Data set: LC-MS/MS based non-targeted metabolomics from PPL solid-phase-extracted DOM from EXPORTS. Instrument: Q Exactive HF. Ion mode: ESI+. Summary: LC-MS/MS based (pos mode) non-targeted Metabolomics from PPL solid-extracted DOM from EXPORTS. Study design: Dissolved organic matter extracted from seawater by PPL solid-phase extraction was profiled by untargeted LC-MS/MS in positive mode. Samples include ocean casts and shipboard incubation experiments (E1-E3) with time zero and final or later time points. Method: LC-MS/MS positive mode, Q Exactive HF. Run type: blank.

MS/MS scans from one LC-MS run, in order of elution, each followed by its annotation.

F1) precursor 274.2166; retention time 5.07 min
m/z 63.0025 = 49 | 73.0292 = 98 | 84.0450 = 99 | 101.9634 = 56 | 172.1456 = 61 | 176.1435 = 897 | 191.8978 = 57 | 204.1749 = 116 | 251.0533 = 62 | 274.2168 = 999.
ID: Likely formula C18H27NO ([M+H]+, ion C18H28NO+).
Peaks:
- 274.2168 C18H28NO+ (precursor)
- 204.1749 C14H22N+ (C4H6O lost)
- 176.1435 C12H18N+ (C6H10O lost)
- 84.0450 C4H6NO+

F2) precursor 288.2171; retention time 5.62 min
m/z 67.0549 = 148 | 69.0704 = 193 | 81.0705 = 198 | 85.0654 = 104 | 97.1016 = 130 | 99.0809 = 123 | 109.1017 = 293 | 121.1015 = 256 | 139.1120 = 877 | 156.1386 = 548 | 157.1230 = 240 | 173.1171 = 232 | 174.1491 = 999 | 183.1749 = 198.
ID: The ion is C15H30NO4+.
Peaks:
- 183.1749 C12H23O+
- 174.1491 C9H20NO2+
- 173.1171 C9H17O3+
- 157.1230 C9H17O2+
- 156.1386 C9H18NO+
- 139.1120 C9H15O+
- 121.1015 C9H13+
- 109.1017 C8H13+
- 99.0809 C6H11O+
- 97.1016 C7H13+
- 85.0654 C5H9O+
- 81.0705 C6H9+
- 69.0704 C5H9+
- 67.0549 C5H7+

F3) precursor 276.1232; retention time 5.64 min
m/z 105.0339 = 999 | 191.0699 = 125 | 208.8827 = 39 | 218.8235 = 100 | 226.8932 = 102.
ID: The ion is C15H18NO4+.
Peaks:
- 191.0699 C11H11O3+ (C4H7NO lost)
- 105.0339 C7H5O+
